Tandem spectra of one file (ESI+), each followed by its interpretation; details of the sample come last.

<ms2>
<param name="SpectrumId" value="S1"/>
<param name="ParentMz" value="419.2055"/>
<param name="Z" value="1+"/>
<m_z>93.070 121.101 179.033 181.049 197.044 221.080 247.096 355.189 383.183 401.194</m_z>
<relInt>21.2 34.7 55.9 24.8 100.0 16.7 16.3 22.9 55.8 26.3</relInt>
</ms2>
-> Ion C23H31O7+, likely [M+H]+ of C23H30O7; structure open. Estimated probability 0.81. Elutes at 6.1 min.
Annotated peaks: 383.183: C23H27O5+ (2 H2O lost); 355.189: C22H27O4+ (CH2O2 + H2O lost); 247.096: C14H15O4+; 221.080: C12H13O4+; 197.044: C9H9O5+; 181.049: C9H9O4+; 179.033: C9H7O4+; 121.101: C9H13+; 93.070: C7H9+

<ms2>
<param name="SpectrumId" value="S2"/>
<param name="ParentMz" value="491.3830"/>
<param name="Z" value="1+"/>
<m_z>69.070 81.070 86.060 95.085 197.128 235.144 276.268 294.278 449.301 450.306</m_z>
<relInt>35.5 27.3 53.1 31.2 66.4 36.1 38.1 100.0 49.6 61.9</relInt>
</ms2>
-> Ion formula C29H51N2O4+; adduct and structure open. Estimated probability 0.95. Elutes at 7.6 min.
Annotated peaks: 294.278: C19H36NO+; 276.268: C19H34N+; 235.144: C13H19N2O2+; 197.128: C10H17N2O2+; 95.085: C7H11+; 86.060: C4H8NO+; 81.070: C6H9+; 69.070: C5H9+

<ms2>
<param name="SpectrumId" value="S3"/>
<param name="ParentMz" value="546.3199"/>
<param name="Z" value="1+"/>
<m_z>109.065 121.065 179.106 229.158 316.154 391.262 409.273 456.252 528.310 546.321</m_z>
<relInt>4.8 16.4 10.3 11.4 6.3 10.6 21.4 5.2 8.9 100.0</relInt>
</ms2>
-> Best ion formula, uncertain: C34H44NO5+. Estimated probability 0.54. Elutes at 6.5 min.
Annotated peaks: 546.321: C34H44NO5+ precursor; 528.310: C34H42NO4+ (H2O lost); 456.252: C30H34NO3+ (C4H10O2 lost); 409.273: C27H37O3+; 391.262: C27H35O2+; 316.154: C18H22NO4+; 229.158: C16H21O+; 179.106: C11H15O2+; 121.065: C8H9O+; 109.065: C7H9O+

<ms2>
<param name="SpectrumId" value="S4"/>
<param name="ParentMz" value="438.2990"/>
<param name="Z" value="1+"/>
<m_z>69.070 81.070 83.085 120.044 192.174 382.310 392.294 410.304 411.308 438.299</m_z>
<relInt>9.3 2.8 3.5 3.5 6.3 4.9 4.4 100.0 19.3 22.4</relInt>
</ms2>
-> Best ion formula, uncertain: C28H40NO3+. This ion alone may not settle the call. Estimated probability 0.76. Elutes at 7.2 min.
Annotated peaks: 438.299: C28H40NO3+ precursor; 410.304: C27H40NO2+ (CO lost); 392.294: C27H38NO+ (CH2O2 lost); 382.310: C26H40NO+ (C2O2 lost); 192.174: C13H22N+; 69.070: C5H9+

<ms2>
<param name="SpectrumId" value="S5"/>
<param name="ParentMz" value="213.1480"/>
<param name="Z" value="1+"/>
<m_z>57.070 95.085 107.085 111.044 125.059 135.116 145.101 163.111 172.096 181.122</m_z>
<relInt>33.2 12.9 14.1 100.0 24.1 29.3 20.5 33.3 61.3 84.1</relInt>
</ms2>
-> Ion C12H21O3+, likely [M+H]+ of C12H20O3; structure open. Estimated probability 0.95. Elutes at 5.9 min.
Annotated peaks: 181.122: C11H17O2+ (CH4O lost); 163.111: C11H15O+ (CH6O2 lost); 145.101: C11H13+ (CH8O3 lost); 135.116: C10H15+ (C2H6O3 lost); 125.059: C7H9O2+ (C5H12O lost); 111.044: C6H7O2+; 107.085: C8H11+; 95.085: C7H11+; 57.070: C4H9+

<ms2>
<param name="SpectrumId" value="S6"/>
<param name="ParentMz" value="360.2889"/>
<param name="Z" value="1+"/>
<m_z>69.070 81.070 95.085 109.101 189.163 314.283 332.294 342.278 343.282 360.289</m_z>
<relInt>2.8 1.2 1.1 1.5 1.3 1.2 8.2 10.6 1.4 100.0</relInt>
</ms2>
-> Ion formula C23H38NO2+; adduct and structure open. Estimated probability 0.99. Elutes at 7.3 min.
Annotated peaks: 360.289: C23H38NO2+ precursor; 342.278: C23H36NO+ (H2O lost); 332.294: C22H38NO+ (CO lost); 314.283: C22H36N+ (CH2O2 lost); 189.163: C14H21+; 109.101: C8H13+; 95.085: C7H11+; 81.070: C6H9+; 69.070: C5H9+

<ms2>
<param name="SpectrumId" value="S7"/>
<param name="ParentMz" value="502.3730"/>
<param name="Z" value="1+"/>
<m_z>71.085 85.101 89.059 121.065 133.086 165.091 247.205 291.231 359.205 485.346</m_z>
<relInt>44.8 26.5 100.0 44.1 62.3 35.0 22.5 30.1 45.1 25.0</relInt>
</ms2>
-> Ion formula C27H52NO7+; adduct and structure open. Likely class: Benzene and substituted derivatives. Estimated probability 1.00. Elutes at 7.1 min.
Annotated peaks: 485.346: C27H49O7+ (NH3 lost); 359.205: C18H31O7+; 247.205: C17H27O+; 165.091: C10H13O2+; 121.065: C8H9O+; 85.101: C6H13+; 71.085: C5H11+

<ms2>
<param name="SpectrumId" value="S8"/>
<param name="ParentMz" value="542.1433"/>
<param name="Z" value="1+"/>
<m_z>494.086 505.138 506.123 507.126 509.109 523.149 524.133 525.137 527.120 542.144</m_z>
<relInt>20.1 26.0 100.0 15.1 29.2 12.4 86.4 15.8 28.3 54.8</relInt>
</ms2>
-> Ion C30H24NO9+, likely [M+H]+ of C30H23NO9; structure open. Estimated probability 0.93. Elutes at 6.6 min.
Structure candidates for C30H23NO9 [M+H]+, most likely first: CC=CC=Cc1cc2cc3c(c(O)c2c(=O)[nH]1)C1(CC3)C(=O)c2c(O)c3c(c(O)c2C1O)C(=O)C=C(OC)C3=O 22%; COC1=C(C(=O)O)C(C)C2(O)C3Nc4c(cc(O)c5c4C(=O)c4c(O)ccc(O)c4C5=O)C2C1c1ccccc13 6%; something else 72%
Annotated peaks: 542.144: C30H24NO9+ precursor; 527.120: C29H21NO9+•; 524.133: C30H22NO8+ (H2O lost); 509.109: C29H19NO8+•; 506.123: C30H20NO7+ (2 H2O lost); 494.086: C28H16NO8+ (C2H8O lost)

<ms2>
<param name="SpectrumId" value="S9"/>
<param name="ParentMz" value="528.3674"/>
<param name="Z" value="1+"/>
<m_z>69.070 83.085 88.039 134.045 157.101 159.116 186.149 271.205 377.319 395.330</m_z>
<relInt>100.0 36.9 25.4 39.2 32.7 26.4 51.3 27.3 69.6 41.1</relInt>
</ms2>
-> Best ion formula, uncertain: C32H50NO5+. This ion alone may not settle the call. Estimated probability 0.85. Elutes at 6.8 min.
Annotated peaks: 395.330: C28H43O+; 377.319: C28H41+; 271.205: C19H27O+; 186.149: C10H20NO2+; 159.116: C12H15+; 157.101: C12H13+; 134.045: C4H8NO4+; 88.039: C3H6NO2+; 83.085: C6H11+; 69.070: C5H9+

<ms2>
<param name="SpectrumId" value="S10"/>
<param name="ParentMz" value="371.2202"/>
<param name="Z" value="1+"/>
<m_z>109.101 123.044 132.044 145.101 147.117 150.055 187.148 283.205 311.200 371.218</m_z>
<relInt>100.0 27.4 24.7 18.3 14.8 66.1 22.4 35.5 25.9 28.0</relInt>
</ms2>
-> Ion formula C23H31O4+; adduct and structure open. Likely class: Prenol lipids. Estimated probability 0.93. Elutes at 6.8 min.
Annotated peaks: 371.218: C23H31O4+ precursor; 311.200: C21H27O2+ (C2H4O2 lost); 283.205: C20H27O+ (C3H4O3 lost); 187.148: C14H19+; 147.117: C11H15+; 145.101: C11H13+; 123.044: C7H7O2+; 109.101: C8H13+

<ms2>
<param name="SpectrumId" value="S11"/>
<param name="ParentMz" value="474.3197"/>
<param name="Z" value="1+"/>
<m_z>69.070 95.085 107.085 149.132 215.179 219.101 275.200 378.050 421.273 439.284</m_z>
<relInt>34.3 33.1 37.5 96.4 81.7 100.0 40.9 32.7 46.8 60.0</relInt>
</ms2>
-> Ion C28H44NO5+, likely [M+NH4]+ of C28H40O5; structure open. Estimated probability 0.97. Elutes at 6.2 min.
Annotated peaks: 439.284: C28H39O4+ (H2O + NH3 lost); 421.273: C28H37O3+ (2 H2O + NH3 lost); 275.200: C18H27O2+; 219.101: C13H15O3+; 215.179: C16H23+; 149.132: C11H17+; 107.085: C8H11+; 95.085: C7H11+; 69.070: C5H9+

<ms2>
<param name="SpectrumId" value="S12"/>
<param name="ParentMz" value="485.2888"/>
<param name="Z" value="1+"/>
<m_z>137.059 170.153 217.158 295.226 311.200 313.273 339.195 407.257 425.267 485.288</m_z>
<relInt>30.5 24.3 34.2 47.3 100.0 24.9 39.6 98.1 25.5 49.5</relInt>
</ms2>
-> Best ion formula, uncertain: C29H41O6+. Estimated probability 0.77. Elutes at 6.4 min.
Annotated peaks: 485.288: C29H41O6+ precursor; 425.267: C27H37O4+ (C2H4O2 lost); 407.257: C27H35O3+ (C2H6O3 lost); 339.195: C22H27O3+; 311.200: C21H27O2+; 295.226: C18H31O3+; 217.158: C15H21O+; 137.059: C8H9O2+

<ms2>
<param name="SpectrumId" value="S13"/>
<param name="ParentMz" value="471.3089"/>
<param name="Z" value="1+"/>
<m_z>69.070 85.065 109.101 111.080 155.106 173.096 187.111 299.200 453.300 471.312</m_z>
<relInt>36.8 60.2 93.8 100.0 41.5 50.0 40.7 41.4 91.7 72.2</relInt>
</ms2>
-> Ion formula C29H43O5+; adduct and structure open. Estimated probability 0.98. Elutes at 6.6 min.
Annotated peaks: 471.312: C29H43O5+ precursor; 453.300: C29H41O4+ (H2O lost); 299.200: C20H27O2+; 187.111: C13H15O+; 173.096: C12H13O+; 155.106: C9H15O2+; 111.080: C7H11O+; 109.101: C8H13+; 85.065: C5H9O+; 69.070: C5H9+

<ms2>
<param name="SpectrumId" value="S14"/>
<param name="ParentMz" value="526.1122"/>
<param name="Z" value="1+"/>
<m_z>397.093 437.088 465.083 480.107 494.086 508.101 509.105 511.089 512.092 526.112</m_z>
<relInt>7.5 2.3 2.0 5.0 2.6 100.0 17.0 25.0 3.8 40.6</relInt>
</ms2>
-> Ion formula C29H20NO9+; adduct and structure open. Estimated probability 0.95. Elutes at 7.7 min.
Annotated peaks: 526.112: C29H20NO9+ precursor; 511.089: C28H17NO9+•; 508.101: C29H18NO8+ (H2O lost); 480.107: C28H18NO7+ (CH2O2 lost)

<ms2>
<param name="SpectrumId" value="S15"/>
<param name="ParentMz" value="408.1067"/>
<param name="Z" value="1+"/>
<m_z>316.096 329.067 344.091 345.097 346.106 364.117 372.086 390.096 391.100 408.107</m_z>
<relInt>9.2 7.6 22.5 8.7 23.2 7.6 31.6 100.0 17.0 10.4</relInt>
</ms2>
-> Ion C22H18NO7+, likely [M+H]+ of C22H17NO7; structure open. Estimated probability 0.97. Elutes at 6.1 min.
Annotated peaks: 408.107: C22H18NO7+ precursor; 390.096: C22H16NO6+ (H2O lost); 372.086: C22H14NO5+ (2 H2O lost); 364.117: C21H18NO5+ (CO2 lost); 346.106: C21H16NO4+ (CH2O3 lost); 344.091: C21H14NO4+ (CH2O2 + H2O lost); 316.096: C20H14NO3+ (C2H4O4 lost)

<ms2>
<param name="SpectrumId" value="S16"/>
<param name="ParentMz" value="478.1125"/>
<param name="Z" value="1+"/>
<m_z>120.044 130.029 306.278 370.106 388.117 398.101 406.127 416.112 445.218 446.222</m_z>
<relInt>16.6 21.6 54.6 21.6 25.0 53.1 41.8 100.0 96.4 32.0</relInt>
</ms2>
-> Ion C25H20NO9+, likely [M+H]+ of C25H19NO9; structure open. Estimated probability 0.95. Elutes at 6.0 min.
Annotated peaks: 416.112: C24H18NO6+ (CH2O3 lost); 406.127: C23H20NO6+ (C2O3 lost); 398.101: C24H16NO5+ (CH4O4 lost); 388.117: C23H18NO5+ (C2H2O4 lost); 370.106: C23H16NO4+; 120.044: C7H6NO+

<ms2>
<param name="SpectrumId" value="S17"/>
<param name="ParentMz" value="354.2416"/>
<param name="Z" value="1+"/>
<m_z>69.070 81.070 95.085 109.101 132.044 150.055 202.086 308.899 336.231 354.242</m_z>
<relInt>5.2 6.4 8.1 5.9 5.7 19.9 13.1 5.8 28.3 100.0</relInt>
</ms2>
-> Ion formula C23H32NO2+; adduct and structure open. Estimated probability 0.99. Elutes at 8.2 min.
Annotated peaks: 354.242: C23H32NO2+ precursor; 336.231: C23H30NO+ (H2O lost); 202.086: C12H12NO2+; 150.055: C8H8NO2+; 132.044: C8H6NO+; 109.101: C8H13+; 95.085: C7H11+; 81.070: C6H9+; 69.070: C5H9+

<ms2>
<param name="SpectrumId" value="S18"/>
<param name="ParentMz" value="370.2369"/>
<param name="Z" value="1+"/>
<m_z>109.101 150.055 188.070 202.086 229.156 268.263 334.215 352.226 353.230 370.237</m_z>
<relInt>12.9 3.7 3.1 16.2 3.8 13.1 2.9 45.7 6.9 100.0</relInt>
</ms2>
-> Ion formula C23H32NO3+; adduct and structure open. Estimated probability 0.99. Elutes at 5.8 min.
Annotated peaks: 370.237: C23H32NO3+ precursor; 352.226: C23H30NO2+ (H2O lost); 334.215: C23H28NO+ (2 H2O lost); 202.086: C12H12NO2+; 188.070: C11H10NO2+; 150.055: C8H8NO2+; 109.101: C8H13+

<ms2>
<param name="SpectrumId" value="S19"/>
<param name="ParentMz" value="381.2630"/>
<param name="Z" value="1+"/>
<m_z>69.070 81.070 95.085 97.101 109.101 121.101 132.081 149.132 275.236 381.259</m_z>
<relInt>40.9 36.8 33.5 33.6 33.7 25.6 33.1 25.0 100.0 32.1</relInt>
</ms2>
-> Ion formula C22H37O5+; adduct and structure open. Estimated probability 0.95. Elutes at 6.8 min.
Annotated peaks: 381.259: C22H37O5+ precursor; 275.236: C19H31O+; 149.132: C11H17+; 121.101: C9H13+; 109.101: C8H13+; 97.101: C7H13+; 95.085: C7H11+; 81.070: C6H9+; 69.070: C5H9+

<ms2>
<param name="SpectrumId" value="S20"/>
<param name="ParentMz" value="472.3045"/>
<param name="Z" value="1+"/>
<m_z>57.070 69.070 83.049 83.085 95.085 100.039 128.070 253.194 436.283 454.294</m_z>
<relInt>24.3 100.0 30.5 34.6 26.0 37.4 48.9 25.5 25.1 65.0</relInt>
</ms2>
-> Ion formula C28H42NO5+; adduct and structure open. Estimated probability 0.99. Elutes at 7.9 min.
Annotated peaks: 454.294: C28H40NO4+ (H2O lost); 436.283: C28H38NO3+ (2 H2O lost); 253.194: C19H25+; 128.070: C6H10NO2+; 100.039: C4H6NO2+; 95.085: C7H11+; 83.085: C6H11+; 83.049: C5H7O+; 69.070: C5H9+; 57.070: C4H9+

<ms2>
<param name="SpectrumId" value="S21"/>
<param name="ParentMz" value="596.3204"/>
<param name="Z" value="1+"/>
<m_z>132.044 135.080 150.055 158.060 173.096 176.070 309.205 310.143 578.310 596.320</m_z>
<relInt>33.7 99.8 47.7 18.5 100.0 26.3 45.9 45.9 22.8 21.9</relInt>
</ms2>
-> Ion formula C34H46NO8+; adduct and structure open. Likely class: Benzene and substituted derivatives. Estimated probability 0.99. Elutes at 6.8 min.
Annotated peaks: 596.320: C34H46NO8+ precursor; 578.310: C34H44NO7+ (H2O lost); 310.143: C19H20NO3+; 309.205: C18H29O4+; 176.070: C10H10NO2+; 173.096: C12H13O+; 158.060: C10H8NO+; 150.055: C8H8NO2+; 135.080: C9H11O+; 132.044: C8H6NO+

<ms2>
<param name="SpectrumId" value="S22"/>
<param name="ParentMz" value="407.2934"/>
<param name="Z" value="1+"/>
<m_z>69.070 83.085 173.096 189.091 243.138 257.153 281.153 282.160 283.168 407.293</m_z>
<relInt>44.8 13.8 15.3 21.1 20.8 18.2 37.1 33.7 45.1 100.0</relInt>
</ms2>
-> Ion formula C28H39O2+; adduct and structure open. Estimated probability 0.93. Elutes at 8.3 min.
Annotated peaks: 407.293: C28H39O2+ precursor; 283.168: C19H23O2+; 282.160: C19H22O2+•; 281.153: C19H21O2+; 257.153: C17H21O2+; 243.138: C16H19O2+; 189.091: C12H13O2+; 173.096: C12H13O+; 83.085: C6H11+; 69.070: C5H9+

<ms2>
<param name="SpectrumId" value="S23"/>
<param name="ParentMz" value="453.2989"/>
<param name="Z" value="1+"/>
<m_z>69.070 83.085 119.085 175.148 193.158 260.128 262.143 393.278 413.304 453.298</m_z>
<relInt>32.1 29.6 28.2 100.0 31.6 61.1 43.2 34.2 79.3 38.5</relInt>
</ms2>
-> Ion formula C29H41O4+; adduct and structure open. Estimated probability 0.97. Elutes at 8.3 min.
Annotated peaks: 453.298: C29H41O4+ precursor; 393.278: C27H37O2+ (C2H4O2 lost); 193.158: C13H21O+; 175.148: C13H19+; 119.085: C9H11+; 83.085: C6H11+; 69.070: C5H9+

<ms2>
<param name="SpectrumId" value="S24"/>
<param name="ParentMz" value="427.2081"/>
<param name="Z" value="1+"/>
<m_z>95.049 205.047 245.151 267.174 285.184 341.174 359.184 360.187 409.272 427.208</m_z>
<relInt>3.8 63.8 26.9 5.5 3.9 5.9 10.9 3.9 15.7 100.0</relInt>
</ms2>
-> Ion C23H32NaO6+, likely [M+Na]+ of C23H32O6; structure open. Estimated probability 0.93. Elutes at 5.8 min.
Annotated peaks: 427.208: C23H32NaO6+ precursor; 359.184: C21H27O5+ (C2H5NaO lost); 341.174: C21H25O4+ (C2H7NaO2 lost); 285.184: C19H25O2+; 267.174: C19H23O+; 245.151: C14H22NaO2+; 205.047: C9H10NaO4+; 95.049: C6H7O+

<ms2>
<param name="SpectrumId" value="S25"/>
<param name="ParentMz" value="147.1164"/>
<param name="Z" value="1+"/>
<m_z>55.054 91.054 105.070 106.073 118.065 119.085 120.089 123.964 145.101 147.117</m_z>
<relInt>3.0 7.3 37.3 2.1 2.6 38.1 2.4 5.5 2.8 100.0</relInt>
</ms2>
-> Ion formula C11H15+; adduct and structure open. Estimated probability 1.00. Elutes at 6.3 min.
Annotated peaks: 147.117: C11H15+ precursor; 119.085: C9H11+ (C2H4 lost); 105.070: C8H9+ (C3H6 lost); 91.054: C7H7+ (C4H8 lost); 55.054: C4H7+ (C7H8 lost)

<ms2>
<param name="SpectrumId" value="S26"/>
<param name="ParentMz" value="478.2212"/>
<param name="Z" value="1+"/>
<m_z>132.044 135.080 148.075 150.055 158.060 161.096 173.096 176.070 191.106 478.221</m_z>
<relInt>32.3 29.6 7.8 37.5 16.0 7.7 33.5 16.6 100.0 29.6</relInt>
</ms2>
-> Ion C28H32NO6+, likely [M+H]+ of C28H31NO6; structure open. Likely class: Benzene and substituted derivatives. Estimated probability 0.92. Elutes at 6.4 min.
Structure candidates for C28H31NO6 [M+H]+, most likely first: CC(C)(c1ccc(OCC(O)CNc2ccccc2C(=O)O)cc1)c1ccc(OCC2CO2)cc1 (in silico) 22%; something else 78%
Annotated peaks: 478.221: C28H32NO6+ precursor; 191.106: C12H15O2+; 176.070: C10H10NO2+; 173.096: C12H13O+; 161.096: C11H13O+; 158.060: C10H8NO+; 150.055: C8H8NO2+; 148.075: C9H10NO+; 135.080: C9H11O+; 132.044: C8H6NO+

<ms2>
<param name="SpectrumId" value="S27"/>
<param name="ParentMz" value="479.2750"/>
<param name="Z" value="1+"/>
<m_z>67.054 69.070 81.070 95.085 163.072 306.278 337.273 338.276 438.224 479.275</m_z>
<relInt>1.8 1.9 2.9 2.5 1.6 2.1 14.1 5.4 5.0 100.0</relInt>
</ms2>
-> Ion C28H40NaO5+, likely [M+Na]+ of C28H40O5; structure open. This ion alone may not settle the call. Estimated probability 0.92. Elutes at 6.2 min.
Annotated peaks: 479.275: C28H40NaO5+ precursor; 337.273: C21H37O3+; 163.072: C8H12NaO2+; 95.085: C7H11+; 81.070: C6H9+; 69.070: C5H9+; 67.054: C5H7+

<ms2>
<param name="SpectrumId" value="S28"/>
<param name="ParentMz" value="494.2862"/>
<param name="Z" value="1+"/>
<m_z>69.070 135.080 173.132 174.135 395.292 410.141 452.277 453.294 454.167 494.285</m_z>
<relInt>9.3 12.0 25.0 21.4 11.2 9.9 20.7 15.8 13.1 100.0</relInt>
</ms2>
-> Ion formula C28H41NNaO5+; adduct and structure open. This ion alone may not settle the call. Estimated probability 0.97. Elutes at 7.9 min.
Annotated peaks: 494.285: C28H41NNaO5+ precursor; 452.277: C26H39NNaO4+ (C2H2O lost); 173.132: C13H17+; 135.080: C9H11O+; 69.070: C5H9+

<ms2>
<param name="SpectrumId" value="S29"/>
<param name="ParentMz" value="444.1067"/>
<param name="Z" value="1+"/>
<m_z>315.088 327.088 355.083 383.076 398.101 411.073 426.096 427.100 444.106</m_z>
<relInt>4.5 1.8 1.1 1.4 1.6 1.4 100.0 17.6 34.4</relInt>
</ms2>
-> Ion C25H18NO7+, likely [M+H]+ of C25H17NO7; structure open. Estimated probability 0.74. Elutes at 6.9 min.
Structure candidates for C25H17NO7 [M+H]+, most likely first: COc1ccc2c3c(n(-c4ccc(O)c(C(=O)O)c4)c(=O)c2c1OC)-c1ccccc1C3=O 35%; something else 65%
Annotated peaks: 444.106: C25H18NO7+ precursor; 426.096: C25H16NO6+ (H2O lost)

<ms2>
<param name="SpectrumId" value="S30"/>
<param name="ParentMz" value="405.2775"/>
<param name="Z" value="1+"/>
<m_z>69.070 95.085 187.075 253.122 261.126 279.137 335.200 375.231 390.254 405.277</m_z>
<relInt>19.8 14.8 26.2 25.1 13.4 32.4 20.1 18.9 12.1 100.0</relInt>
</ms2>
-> Best ion formula, uncertain: C28H37O2+. Estimated probability 0.76. Elutes at 8.1 min.
Annotated peaks: 405.277: C28H37O2+ precursor; 390.254: C27H34O2+•; 375.231: C26H31O2+ (C2H6 lost); 335.200: C23H27O2+ (C5H10 lost); 279.137: C19H19O2+; 261.126: C19H17O+; 253.122: C17H17O2+; 187.075: C12H11O2+; 95.085: C7H11+; 69.070: C5H9+

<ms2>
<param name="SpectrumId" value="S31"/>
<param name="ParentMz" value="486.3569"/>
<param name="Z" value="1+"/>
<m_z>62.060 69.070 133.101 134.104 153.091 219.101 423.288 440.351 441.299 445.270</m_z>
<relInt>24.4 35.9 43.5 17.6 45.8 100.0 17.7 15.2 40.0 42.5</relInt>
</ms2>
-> Best ion formula, uncertain: C30H48NO4+. Estimated probability 0.82. Elutes at 7.9 min.
Annotated peaks: 441.299: C28H41O4+ (C2H7N lost); 440.351: C29H46NO2+ (CH2O2 lost); 423.288: C28H39O3+ (C2H9NO lost); 219.101: C13H15O3+; 153.091: C9H13O2+; 133.101: C10H13+; 69.070: C5H9+

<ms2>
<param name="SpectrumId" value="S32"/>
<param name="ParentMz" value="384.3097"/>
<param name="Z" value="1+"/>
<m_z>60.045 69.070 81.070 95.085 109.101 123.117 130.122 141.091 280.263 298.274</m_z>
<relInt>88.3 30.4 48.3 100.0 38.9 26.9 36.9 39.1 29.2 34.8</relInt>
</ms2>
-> Ion formula C22H42NO4+; adduct and structure open. Estimated probability 0.99. Elutes at 6.8 min.
Annotated peaks: 298.274: C18H36NO2+ (C4H6O2 lost); 280.263: C18H34NO+; 141.091: C8H13O2+; 123.117: C9H15+; 109.101: C8H13+; 95.085: C7H11+; 81.070: C6H9+; 69.070: C5H9+

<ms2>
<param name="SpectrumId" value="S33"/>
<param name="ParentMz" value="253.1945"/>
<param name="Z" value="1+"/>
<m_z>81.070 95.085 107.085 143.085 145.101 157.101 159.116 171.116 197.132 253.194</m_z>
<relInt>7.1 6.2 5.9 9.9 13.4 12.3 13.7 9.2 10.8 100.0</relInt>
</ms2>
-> Ion formula C19H25+; adduct and structure open. Estimated probability 1.00. Elutes at 8.1 min.
Structure candidates, most likely first: Dehydroepiandrosterone, CC12CCC3C(CC=C4CC(O)CCC43C)C1CCC2=O as [M+H-2H2O]+ 44%; Cc1ccc2c(c1)C(O)CC1C2CCC2(C)CCCC12 as [M+H-H2O]+ 3%; something else 53%
Annotated peaks: 253.194: C19H25+ precursor; 197.132: C15H17+ (C4H8 lost); 171.116: C13H15+ (C6H10 lost); 159.116: C12H15+ (C7H10 lost); 157.101: C12H13+ (C7H12 lost); 145.101: C11H13+; 143.085: C11H11+; 107.085: C8H11+; 95.085: C7H11+; 81.070: C6H9+

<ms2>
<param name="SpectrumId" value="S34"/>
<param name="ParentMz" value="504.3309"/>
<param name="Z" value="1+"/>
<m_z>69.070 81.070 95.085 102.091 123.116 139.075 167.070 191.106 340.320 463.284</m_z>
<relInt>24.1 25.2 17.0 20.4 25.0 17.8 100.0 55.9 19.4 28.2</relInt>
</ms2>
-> Ion formula C29H46NO6+; adduct and structure open. Estimated probability 0.96. Elutes at 6.7 min.
Annotated peaks: 340.320: C21H42NO2+; 191.106: C12H15O2+; 167.070: C9H11O3+; 139.075: C8H11O2+; 123.116: C9H15+; 95.085: C7H11+; 81.070: C6H9+; 69.070: C5H9+

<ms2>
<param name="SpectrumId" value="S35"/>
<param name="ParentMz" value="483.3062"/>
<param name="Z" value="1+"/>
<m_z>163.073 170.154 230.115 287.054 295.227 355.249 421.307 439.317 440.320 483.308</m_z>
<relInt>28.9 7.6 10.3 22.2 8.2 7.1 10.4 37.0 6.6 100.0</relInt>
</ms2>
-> Ion C28H44NaO5+, likely [M+Na]+ of C28H44O5; structure open. Estimated probability 0.91. Elutes at 7.1 min.
Annotated peaks: 483.308: C28H44NaO5+ precursor; 439.317: C27H44NaO3+ (CO2 lost); 421.307: C27H42NaO2+ (CH2O3 lost); 295.227: C18H31O3+; 163.073: C8H12NaO2+

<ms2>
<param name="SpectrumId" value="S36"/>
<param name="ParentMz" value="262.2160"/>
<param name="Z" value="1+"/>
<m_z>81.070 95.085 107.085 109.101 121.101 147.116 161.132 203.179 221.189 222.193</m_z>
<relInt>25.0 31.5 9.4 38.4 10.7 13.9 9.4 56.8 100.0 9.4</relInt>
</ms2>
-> Ion formula C17H28NO+; adduct and structure open. Estimated probability 0.94. Elutes at 6.1 min.
Annotated peaks: 221.189: C15H25O+ (C2H3N lost); 203.179: C15H23+ (C2H5NO lost); 161.132: C12H17+; 147.116: C11H15+; 121.101: C9H13+; 109.101: C8H13+; 107.085: C8H11+; 95.085: C7H11+; 81.070: C6H9+

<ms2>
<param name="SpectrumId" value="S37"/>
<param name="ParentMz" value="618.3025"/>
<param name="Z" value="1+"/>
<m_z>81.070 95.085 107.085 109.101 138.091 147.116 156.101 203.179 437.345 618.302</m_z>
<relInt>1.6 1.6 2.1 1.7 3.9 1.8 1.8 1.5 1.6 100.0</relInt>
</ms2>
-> Ion C34H45NNaO8+, likely [M+Na]+ of C34H45NO8; structure open. Likely class: Benzene and substituted derivatives. This ion alone may not settle the call. Estimated probability 0.92. Elutes at 6.8 min.
Annotated peaks: 618.302: C34H45NNaO8+ precursor; 203.179: C15H23+; 156.101: C8H14NO2+; 147.116: C11H15+; 138.091: C8H12NO+; 109.101: C8H13+; 107.085: C8H11+; 95.085: C7H11+; 81.070: C6H9+

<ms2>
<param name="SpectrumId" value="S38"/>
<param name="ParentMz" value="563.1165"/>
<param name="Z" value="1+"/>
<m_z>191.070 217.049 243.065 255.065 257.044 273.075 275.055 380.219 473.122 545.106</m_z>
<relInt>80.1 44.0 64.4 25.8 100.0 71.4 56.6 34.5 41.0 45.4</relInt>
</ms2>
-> Ion C29H23O12+, likely [M+H]+ of C29H22O12; structure open. Estimated probability 0.96. Elutes at 6.2 min.
Annotated peaks: 545.106: C29H21O11+ (H2O lost); 473.122: C27H21O8+ (C2H2O4 lost); 275.055: C14H11O6+; 273.075: C15H13O5+; 257.044: C14H9O5+; 255.065: C15H11O4+; 243.065: C14H11O4+; 217.049: C12H9O4+; 191.070: C11H11O3+

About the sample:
Species: Alternaria
Instrument: Q Exactive
This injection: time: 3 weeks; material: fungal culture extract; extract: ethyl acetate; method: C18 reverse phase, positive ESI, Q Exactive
Study: Chemical and Genetic Fungal Diversity
Accession: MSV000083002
